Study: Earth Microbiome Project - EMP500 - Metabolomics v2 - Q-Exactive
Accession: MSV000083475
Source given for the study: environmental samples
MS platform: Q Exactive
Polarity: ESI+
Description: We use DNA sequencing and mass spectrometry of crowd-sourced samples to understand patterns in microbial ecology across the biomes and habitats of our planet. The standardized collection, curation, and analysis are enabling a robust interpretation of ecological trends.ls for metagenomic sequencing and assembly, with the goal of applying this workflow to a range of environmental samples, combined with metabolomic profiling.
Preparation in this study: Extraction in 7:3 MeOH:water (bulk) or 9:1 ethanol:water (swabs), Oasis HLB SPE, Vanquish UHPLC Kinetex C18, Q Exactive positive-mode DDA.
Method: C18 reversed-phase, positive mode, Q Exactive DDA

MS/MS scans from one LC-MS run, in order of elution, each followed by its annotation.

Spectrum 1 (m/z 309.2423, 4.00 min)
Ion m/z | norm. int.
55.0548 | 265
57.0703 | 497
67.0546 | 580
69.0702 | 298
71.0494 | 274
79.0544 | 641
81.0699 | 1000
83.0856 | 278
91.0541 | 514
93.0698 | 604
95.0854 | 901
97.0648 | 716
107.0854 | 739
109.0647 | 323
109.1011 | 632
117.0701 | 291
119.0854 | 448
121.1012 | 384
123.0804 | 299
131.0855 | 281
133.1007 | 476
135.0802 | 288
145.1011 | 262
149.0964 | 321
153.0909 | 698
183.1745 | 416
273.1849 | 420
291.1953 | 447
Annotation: Peaks explained: 107.0854 C8H11+, 97.0648 C6H9O+, 95.0854 C7H11+, 81.0699 C6H9+. Composition C19H33O3+; not identified further. Estimated probability 0.99.

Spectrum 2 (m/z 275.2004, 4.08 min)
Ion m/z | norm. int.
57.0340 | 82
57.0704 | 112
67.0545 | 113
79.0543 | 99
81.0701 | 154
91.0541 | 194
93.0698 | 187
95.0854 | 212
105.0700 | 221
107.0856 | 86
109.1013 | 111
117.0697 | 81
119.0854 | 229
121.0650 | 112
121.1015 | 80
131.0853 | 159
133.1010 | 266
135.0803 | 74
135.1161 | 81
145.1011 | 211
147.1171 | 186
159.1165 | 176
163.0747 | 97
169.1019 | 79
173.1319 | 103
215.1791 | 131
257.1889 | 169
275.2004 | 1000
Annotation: Composition C18H27O2+; not identified further. Likely class: Fatty Acyls. Estimated probability 1.00.

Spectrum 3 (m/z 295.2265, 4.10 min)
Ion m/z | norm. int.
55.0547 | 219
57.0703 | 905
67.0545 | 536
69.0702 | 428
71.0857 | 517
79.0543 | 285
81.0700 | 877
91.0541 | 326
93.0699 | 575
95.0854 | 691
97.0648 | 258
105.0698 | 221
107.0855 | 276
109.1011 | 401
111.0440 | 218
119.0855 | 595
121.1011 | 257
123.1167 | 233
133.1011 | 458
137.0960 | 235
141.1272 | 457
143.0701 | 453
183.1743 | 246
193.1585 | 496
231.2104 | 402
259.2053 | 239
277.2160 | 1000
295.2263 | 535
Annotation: Assigned ions: 277.2160 C18H29O2+, 95.0854 C7H11+, 81.0700 C6H9+, 57.0703 C4H9+. Composition C18H31O3+; not identified further. Estimated probability 1.00.

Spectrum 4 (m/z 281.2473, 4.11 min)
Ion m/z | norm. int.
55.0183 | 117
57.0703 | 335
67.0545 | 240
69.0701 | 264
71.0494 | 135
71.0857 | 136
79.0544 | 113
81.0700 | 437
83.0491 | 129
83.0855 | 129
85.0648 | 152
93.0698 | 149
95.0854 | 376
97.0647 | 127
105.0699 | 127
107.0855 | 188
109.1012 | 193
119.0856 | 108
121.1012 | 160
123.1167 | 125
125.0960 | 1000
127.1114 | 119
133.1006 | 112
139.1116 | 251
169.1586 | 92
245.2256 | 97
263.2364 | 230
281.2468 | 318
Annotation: Ion formula probably C18H33O2+. Another ion of the same compound would help confirm this. Estimated probability 0.89.

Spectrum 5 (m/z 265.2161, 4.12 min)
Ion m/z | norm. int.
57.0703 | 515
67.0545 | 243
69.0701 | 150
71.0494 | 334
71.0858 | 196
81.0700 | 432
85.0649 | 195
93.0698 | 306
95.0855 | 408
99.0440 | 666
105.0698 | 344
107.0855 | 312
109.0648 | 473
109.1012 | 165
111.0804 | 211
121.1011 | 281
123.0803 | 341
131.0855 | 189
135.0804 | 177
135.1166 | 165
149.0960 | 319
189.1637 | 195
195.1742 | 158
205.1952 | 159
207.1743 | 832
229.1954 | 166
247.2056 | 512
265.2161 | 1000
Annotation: Peaks explained: 247.2056 C17H27O+, 207.1743 C14H23O+, 99.0440 C5H7O2+, 57.0703 C4H9+. Composition C17H29O2+; not identified further. Estimated probability 1.00.

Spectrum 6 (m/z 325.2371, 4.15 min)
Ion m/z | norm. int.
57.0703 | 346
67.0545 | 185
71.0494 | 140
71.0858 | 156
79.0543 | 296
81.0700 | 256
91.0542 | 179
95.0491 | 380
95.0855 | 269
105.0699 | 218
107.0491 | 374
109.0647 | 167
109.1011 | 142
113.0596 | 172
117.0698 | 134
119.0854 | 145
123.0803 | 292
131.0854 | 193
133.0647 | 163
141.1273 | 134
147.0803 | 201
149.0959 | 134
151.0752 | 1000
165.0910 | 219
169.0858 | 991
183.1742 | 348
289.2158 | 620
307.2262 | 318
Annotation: Assigned ions: 289.2158 C19H29O2+, 169.0858 C9H13O3+, 151.0752 C9H11O2+. Composition C19H33O4+; not identified further. Estimated probability 1.00.

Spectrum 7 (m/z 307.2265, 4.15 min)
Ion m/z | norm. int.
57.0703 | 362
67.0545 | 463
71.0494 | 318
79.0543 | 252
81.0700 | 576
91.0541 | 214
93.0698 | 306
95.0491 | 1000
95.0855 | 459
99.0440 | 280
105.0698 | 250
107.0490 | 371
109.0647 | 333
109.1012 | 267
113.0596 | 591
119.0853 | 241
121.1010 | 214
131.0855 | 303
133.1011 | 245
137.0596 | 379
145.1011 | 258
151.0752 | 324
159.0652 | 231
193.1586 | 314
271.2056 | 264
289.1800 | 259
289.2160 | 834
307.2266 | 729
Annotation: Fragments: 289.2160 C19H29O2+, 113.0596 C6H9O2+, 95.0855 C7H11+, 95.0491 C6H7O+, 81.0700 C6H9+, 67.0545 C5H7+. Composition C19H31O3+; not identified further. Estimated probability 1.00.

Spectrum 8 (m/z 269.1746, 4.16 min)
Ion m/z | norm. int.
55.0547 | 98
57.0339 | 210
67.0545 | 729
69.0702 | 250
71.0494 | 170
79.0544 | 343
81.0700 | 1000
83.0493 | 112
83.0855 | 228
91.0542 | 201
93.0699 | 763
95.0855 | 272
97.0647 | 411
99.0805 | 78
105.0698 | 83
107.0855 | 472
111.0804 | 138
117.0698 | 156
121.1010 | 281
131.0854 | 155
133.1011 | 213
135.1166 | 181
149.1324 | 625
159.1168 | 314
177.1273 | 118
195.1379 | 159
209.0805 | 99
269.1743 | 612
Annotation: Peaks explained: 93.0699 C7H9+, 81.0700 C6H9+. Composition C15H25O4+; not identified further. Estimated probability 1.00.

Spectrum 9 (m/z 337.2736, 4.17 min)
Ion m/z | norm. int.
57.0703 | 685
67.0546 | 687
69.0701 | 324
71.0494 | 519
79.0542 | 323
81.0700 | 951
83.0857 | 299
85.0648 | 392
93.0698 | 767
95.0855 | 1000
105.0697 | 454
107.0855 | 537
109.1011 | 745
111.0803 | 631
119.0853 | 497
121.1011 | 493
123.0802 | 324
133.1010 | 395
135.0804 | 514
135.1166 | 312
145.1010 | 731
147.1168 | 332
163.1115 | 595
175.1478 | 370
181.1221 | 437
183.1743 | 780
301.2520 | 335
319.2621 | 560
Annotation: Assigned ions: 95.0855 C7H11+, 81.0700 C6H9+. Composition C21H37O3+; not identified further. Estimated probability 0.99.

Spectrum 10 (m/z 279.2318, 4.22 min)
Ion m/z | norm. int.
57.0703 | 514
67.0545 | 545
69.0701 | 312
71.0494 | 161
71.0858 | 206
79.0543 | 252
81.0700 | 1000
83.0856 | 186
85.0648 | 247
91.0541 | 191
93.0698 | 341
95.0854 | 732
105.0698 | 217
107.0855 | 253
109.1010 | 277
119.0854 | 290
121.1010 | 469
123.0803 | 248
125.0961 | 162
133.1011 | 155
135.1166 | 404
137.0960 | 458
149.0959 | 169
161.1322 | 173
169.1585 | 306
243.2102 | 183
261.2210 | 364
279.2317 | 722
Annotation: Fragment formulas: 95.0854 C7H11+, 81.0700 C6H9+. Composition C18H31O2+; not identified further. Estimated probability 1.00.

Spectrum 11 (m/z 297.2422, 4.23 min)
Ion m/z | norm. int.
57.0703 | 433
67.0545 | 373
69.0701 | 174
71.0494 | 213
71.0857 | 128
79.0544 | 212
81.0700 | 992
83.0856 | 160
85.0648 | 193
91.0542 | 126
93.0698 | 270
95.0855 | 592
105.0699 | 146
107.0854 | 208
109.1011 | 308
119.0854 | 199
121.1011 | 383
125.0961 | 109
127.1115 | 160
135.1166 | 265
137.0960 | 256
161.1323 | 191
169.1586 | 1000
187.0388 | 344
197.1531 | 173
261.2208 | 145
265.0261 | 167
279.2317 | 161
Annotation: Main product ions: 169.1586 C11H21O+, 109.1011 C8H13+, 95.0855 C7H11+, 81.0700 C6H9+, 67.0545 C5H7+, 57.0703 C4H9+. Composition C18H33O3+; not identified further. Estimated probability 1.00.

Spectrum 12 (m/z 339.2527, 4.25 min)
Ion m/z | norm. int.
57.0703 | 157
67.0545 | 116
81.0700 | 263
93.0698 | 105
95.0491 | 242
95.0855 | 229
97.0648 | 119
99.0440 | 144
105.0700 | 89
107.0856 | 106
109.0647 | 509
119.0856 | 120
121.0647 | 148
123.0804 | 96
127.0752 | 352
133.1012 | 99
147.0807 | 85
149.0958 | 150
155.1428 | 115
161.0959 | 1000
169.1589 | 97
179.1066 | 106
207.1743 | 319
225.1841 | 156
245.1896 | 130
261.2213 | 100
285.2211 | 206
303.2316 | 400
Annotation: Peaks explained: 303.2316 C20H31O2+, 207.1743 C14H23O+, 161.0959 C11H13O+, 127.0752 C7H11O2+, 109.0647 C7H9O+, 81.0700 C6H9+. C20H35O4+; most likely C20H34O4 as [M+H]+. No structure assigned. Estimated probability 0.73.
Chance of each structure for C20H34O4 [M+H]+: CCCCCCCC(=O)CCCC(=O)CCCC(=O)CCC(C)=O (in silico), p=10% | none of these, p=90%

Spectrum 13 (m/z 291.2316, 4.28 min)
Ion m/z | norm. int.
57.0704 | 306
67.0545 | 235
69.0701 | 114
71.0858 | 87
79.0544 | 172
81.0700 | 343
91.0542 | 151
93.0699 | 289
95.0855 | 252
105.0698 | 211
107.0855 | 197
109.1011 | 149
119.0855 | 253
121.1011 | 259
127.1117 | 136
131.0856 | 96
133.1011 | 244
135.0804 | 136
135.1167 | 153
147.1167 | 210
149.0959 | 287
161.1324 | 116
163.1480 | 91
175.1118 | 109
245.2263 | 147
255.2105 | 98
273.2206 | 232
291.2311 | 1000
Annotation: Fragment formulas: 149.0959 C10H13O+, 119.0855 C9H11+, 95.0855 C7H11+, 93.0699 C7H9+, 81.0700 C6H9+, 57.0704 C4H9+. Composition C19H31O2+; not identified further. Estimated probability 1.00.

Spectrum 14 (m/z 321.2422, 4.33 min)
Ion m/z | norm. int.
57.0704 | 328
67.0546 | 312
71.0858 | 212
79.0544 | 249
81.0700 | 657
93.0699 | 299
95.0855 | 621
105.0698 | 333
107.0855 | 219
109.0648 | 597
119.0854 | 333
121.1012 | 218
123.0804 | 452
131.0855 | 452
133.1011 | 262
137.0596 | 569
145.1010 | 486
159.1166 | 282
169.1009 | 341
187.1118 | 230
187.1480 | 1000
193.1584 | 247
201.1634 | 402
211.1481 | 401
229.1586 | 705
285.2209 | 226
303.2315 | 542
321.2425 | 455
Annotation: Main product ions: 187.1480 C14H19+, 109.0648 C7H9O+, 95.0855 C7H11+, 81.0700 C6H9+. Composition C20H33O3+; not identified further. Estimated probability 1.00.

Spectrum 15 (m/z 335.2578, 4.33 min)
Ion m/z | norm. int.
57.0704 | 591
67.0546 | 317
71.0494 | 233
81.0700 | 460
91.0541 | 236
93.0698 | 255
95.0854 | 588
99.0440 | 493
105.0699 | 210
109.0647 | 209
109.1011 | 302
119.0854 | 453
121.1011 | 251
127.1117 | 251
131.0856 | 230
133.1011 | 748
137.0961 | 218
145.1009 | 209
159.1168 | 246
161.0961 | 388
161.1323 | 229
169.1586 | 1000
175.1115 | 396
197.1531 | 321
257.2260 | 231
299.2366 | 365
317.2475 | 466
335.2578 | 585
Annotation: Main product ions: 169.1586 C11H21O+, 57.0704 C4H9+. Composition C21H35O3+; not identified further. Estimated probability 1.00.

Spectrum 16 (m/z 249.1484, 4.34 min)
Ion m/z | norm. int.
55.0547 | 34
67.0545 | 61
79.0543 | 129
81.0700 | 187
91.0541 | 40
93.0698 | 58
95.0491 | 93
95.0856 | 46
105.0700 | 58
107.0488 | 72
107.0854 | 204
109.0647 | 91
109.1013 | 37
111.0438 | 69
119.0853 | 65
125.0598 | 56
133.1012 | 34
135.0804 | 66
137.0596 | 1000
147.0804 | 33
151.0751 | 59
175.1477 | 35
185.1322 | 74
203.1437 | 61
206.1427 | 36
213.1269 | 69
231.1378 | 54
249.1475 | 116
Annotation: Fragments: 137.0596 C8H9O2+, 107.0854 C8H11+, 81.0700 C6H9+, 79.0543 C6H7+. C15H21O3+; most likely C15H20O3 as [M+H]+. No structure assigned. Estimated probability 0.78.

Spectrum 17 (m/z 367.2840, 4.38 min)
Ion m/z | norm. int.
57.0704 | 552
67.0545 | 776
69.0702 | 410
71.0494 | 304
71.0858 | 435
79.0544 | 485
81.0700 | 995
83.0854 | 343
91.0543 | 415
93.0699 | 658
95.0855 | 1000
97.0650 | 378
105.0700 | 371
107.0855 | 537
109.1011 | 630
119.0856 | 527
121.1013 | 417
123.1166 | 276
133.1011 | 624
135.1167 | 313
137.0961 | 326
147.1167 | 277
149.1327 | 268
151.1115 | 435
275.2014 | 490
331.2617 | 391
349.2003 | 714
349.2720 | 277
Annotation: Fragments: 95.0855 C7H11+, 93.0699 C7H9+, 81.0700 C6H9+, 67.0545 C5H7+. C22H39O4+; most likely C22H38O4 as [M+H]+. No structure assigned. Estimated probability 0.76.

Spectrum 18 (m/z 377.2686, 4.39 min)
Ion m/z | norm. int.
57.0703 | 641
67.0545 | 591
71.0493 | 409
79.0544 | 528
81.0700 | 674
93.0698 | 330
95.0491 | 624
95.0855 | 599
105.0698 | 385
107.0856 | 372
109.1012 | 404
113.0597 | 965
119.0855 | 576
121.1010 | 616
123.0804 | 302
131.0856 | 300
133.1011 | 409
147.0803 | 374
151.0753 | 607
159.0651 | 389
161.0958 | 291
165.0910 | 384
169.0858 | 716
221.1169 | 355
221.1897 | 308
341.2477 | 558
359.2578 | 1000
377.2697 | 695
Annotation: Assigned ions: 359.2578 C23H35O3+, 113.0597 C6H9O2+. Composition C23H37O4+; not identified further. Estimated probability 0.99.

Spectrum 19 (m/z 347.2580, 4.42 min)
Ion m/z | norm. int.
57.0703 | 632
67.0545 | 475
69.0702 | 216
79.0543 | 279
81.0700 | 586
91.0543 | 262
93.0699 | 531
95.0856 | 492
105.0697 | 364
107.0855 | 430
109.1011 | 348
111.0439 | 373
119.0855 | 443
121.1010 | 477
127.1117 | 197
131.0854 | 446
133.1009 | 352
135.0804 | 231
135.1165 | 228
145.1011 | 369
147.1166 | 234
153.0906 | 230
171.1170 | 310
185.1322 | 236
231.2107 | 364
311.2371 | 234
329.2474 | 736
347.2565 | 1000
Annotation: Fragments: 329.2474 C22H33O2+, 81.0700 C6H9+, 57.0703 C4H9+. Composition C22H35O3+; not identified further. Estimated probability 1.00.

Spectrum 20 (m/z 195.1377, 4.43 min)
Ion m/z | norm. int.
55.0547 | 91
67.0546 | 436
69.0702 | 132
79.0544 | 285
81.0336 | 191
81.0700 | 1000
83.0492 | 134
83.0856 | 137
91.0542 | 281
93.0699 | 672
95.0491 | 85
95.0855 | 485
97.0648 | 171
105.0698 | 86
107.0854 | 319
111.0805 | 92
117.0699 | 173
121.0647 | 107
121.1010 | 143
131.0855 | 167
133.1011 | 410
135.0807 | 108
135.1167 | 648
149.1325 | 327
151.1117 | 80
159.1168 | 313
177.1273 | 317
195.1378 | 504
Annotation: Main product ions: 149.1325 C11H17+, 107.0854 C8H11+, 95.0855 C7H11+, 93.0699 C7H9+, 81.0700 C6H9+, 67.0546 C5H7+. Composition C12H19O2+; not identified further. Estimated probability 1.00.
